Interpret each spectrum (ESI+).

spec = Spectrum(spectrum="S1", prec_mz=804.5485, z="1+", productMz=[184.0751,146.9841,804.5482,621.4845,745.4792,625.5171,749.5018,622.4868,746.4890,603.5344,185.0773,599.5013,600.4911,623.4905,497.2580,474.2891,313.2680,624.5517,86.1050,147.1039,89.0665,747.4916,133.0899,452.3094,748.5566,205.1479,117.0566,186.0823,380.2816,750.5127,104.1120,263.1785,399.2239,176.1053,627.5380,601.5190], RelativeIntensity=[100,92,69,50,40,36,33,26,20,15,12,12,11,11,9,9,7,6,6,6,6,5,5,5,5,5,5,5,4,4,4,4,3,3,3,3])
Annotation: Composition C44H80NNaO8P+; not identified further. Likely class: Glycerophospholipids. RT = 8.8 min.
Annotated peaks: m/z 804.5482 C44H80NNaO8P+ precursor; m/z 746.4890 C41H72NaO8P+•; m/z 745.4792 C41H71NaO8P+ loss of C3H9N; m/z 599.5013 C37H68NaO4+; m/z 380.2816 C22H38NO4+; m/z 184.0751 C12H10NO+; m/z 146.9841 C4H4O4P+

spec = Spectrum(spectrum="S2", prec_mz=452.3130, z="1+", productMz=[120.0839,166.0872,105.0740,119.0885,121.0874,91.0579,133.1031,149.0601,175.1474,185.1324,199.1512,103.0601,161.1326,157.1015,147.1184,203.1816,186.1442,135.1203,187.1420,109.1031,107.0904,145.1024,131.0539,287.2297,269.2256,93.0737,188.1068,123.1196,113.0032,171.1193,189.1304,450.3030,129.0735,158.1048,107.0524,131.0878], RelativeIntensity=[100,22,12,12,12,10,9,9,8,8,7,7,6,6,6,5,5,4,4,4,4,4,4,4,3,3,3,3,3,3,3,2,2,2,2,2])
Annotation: [M+H]+ of FA 20:4 amide of phenylalanine, C29H41NO3; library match, given at the level the spectrum supports. Class: N-acyl amide. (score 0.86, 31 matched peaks). RT = 8.3 min.
Annotated peaks: m/z 269.2256 C20H29+; m/z 185.1324 C14H17+; m/z 175.1474 C13H19+; m/z 166.0872 C9H12NO2+; m/z 161.1326 C12H17+; m/z 157.1015 C12H13+; m/z 149.0601 C9H9O2+; m/z 145.1024 C11H13+

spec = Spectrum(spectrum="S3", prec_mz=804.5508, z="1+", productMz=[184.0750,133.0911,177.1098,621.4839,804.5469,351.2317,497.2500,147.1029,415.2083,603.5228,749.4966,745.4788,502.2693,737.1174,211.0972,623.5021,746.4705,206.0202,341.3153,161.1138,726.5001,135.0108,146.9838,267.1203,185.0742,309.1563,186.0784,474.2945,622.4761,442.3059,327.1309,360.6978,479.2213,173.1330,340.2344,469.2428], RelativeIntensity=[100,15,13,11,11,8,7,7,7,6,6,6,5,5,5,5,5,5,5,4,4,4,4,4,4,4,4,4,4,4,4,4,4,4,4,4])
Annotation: C46H79NO8P+; most likely C46H78NO8P as [M+H]+. No structure assigned. Likely class: Glycerophospholipids. RT = 8.7 min.
Annotated peaks: m/z 804.5469 C46H79NO8P+ precursor; m/z 745.4788 C43H70O8P+ loss of C3H9N; m/z 621.4839 C34H70O7P+; m/z 415.2083 C31H27O+; m/z 211.0972 C11H15O4+; m/z 184.0750 C12H10NO+; m/z 146.9838 C4H4O4P+

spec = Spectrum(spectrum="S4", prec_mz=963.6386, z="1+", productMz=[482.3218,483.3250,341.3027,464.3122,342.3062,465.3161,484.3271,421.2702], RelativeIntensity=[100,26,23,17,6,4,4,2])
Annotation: Composition C46H97N2O14P2+; not identified further. Likely class: Glycerophospholipids. RT = 7.1 min.
Annotated peaks: m/z 464.3122 C23H47NO6P+

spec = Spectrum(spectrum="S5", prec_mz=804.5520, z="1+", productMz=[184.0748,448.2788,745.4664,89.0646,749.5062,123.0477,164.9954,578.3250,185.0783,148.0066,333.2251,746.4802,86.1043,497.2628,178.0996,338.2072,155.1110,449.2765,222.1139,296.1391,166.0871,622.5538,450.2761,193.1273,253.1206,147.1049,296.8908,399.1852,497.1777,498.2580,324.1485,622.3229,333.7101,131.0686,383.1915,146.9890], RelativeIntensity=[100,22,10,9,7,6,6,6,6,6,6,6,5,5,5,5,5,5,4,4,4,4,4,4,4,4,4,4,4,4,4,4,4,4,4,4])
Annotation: [M+H]+ of PC 38:7, C46H78NO8P (rule-based lipid annotation). RT = 8.6 min.
Annotated peaks: m/z 746.4802 C42H69NO8P+ loss of C4H10; m/z 578.3250 C31H49NO7P+; m/z 450.2761 C25H41NO4P+; m/z 166.0871 C9H12NO2+; m/z 164.9954 C4H6O5P+

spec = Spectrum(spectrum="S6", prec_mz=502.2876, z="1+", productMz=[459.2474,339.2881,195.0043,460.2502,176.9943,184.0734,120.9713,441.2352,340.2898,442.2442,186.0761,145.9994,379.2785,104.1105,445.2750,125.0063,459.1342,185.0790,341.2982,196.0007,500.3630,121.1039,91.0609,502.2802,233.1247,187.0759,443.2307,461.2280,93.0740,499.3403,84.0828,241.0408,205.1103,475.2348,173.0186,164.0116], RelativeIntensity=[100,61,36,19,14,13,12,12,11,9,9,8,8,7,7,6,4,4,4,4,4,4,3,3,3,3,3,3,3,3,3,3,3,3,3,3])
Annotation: C23H46NNaO7P+; most likely C23H46NO7P as [M+Na]+. No structure assigned. Likely class: Glycerophospholipids. RT = 6.7 min.
Annotated peaks: m/z 459.2474 C21H41NaO7P+ loss of C2H5N; m/z 339.2881 C19H40NaO3+; m/z 186.0761 C8H12NO4+; m/z 145.9994 C4H5NO3P+

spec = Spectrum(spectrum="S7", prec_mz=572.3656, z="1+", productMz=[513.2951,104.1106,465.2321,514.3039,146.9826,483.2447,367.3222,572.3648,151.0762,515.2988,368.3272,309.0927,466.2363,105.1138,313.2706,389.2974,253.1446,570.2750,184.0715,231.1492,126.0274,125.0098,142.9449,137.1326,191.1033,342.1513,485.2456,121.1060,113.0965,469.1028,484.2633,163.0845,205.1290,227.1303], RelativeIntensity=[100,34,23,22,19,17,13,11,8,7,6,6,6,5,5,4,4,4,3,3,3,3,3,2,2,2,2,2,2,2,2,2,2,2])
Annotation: C28H56NNaO7P+; most likely C28H56NO7P as [M+Na]+. No structure assigned. Likely class: Glycerophospholipids. RT = 7.4 min.
Annotated peaks: m/z 572.3648 C28H56NNaO7P+ precursor; m/z 513.2951 C25H47NaO7P+ loss of C3H9N; m/z 367.3222 C23H43O3+; m/z 151.0762 C9H11O2+; m/z 146.9826 C2H5NaO4P+

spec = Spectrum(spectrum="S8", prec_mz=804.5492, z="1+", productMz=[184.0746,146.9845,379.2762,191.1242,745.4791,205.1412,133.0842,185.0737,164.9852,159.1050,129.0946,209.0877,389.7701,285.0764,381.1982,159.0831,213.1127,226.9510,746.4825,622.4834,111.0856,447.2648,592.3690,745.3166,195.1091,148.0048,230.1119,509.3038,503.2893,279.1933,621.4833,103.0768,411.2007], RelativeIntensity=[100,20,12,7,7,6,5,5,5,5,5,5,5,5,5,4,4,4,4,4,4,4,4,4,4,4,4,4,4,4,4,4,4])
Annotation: C46H79NO8P+; most likely C46H78NO8P as [M+H]+. No structure assigned. Likely class: Glycerophospholipids. RT = 8.5 min.
Annotated peaks: m/z 745.4791 C43H70O8P+ loss of C3H9N; m/z 447.2648 C26H40O4P+; m/z 285.0764 C16H13O5+; m/z 213.1127 C11H17O4+; m/z 184.0746 C5H15NO4P+; m/z 146.9845 C4H4O4P+

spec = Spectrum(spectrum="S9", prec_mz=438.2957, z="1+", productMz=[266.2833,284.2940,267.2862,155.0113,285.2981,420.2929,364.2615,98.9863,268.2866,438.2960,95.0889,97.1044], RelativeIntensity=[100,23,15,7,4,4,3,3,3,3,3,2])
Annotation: C21H44NO6P, seen as [M+H]+: LPE O-16:1. (ether lysophosphatidylethanolamine). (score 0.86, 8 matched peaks). RT = 6.7 min.
Annotated peaks: m/z 438.2960 C21H45NO6P+ precursor; m/z 364.2615 C18H39NO4P+ loss of C3H6O2; m/z 284.2940 C18H38NO+; m/z 155.0113 C3H8O5P+

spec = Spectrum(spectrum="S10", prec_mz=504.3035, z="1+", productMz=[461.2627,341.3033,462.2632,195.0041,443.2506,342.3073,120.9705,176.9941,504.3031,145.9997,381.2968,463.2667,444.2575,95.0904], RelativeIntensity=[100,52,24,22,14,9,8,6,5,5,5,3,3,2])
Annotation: C23H48NO7P, seen as [M+Na]+: LPE 18:0. Branching and the place of the chain on the backbone are not determined. Compound class: lysophosphatidylethanolamine. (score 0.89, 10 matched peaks). RT = 7.2 min.
Annotated peaks: m/z 504.3031 C23H48NNaO7P+ precursor; m/z 461.2627 C21H43NaO7P+ loss of C2H5N; m/z 381.2968 C21H42NaO4+; m/z 195.0041 C3H9NaO6P+; m/z 145.9997 C4H5NO3P+

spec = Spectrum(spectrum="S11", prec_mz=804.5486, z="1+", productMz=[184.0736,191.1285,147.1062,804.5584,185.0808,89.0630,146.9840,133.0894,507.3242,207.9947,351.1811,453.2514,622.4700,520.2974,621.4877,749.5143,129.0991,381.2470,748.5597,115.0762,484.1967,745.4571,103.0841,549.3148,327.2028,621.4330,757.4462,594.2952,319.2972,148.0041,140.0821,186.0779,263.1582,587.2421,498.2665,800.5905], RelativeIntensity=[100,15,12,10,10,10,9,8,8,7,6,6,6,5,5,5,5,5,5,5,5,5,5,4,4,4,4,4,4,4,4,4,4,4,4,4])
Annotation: C46H79NO8P+; most likely C46H78NO8P as [M+H]+. No structure assigned. Likely class: Glycerophospholipids. RT = 8.7 min.
Annotated peaks: m/z 804.5584 C46H79NO8P+ precursor; m/z 749.5143 C43H74O8P+ loss of C3H5N; m/z 507.3242 C29H48O5P+; m/z 191.1285 C9H19O4+; m/z 185.0808 C9H13O4+; m/z 184.0736 C5H15NO4P+; m/z 146.9840 C4H4O4P+; m/z 115.0762 C6H11O2+

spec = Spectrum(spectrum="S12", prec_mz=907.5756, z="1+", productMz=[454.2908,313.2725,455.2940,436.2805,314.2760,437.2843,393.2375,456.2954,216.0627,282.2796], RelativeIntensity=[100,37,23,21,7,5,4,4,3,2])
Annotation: Composition C42H89N2O14P2+; not identified further. Likely class: Glycerophospholipids. RT = 6.5 min.
Annotated peaks: m/z 393.2375 C21H33N2O5+

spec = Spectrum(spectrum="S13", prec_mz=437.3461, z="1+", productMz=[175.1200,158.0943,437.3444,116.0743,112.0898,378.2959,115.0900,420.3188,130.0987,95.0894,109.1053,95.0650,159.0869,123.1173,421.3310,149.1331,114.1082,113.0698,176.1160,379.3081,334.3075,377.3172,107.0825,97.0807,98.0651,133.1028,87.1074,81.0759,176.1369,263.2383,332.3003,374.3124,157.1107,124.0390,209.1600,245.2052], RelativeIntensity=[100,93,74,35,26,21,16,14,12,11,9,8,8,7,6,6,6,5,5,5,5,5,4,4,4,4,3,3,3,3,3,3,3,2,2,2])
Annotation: [M+H]+ of FA 18:2 amide of arginine, C24H44N4O3; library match, given at the level the spectrum supports. The chain is known only by its carbons and double bonds. Compound class: N-acyl amide. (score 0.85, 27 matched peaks). RT = 6.5 min.
Annotated peaks: m/z 437.3444 C24H45N4O3+ precursor; m/z 379.3081 C21H39N4O2+ loss of C3H6O; m/z 377.3172 C23H41N2O2+ loss of CH4N2O; m/z 334.3075 C17H40N3O3+; m/z 263.2383 C18H31O+; m/z 175.1200 C6H15N4O2+; m/z 149.1331 C11H17+; m/z 123.1173 C9H15+

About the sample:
Organism: Mus musculus
Mass spectrometer: maXis 4G
Treatment: glycocholic acid gavage
Material: ileum
Extract: methanol-water (7:3)
Data set: Bile acids gavage experiment
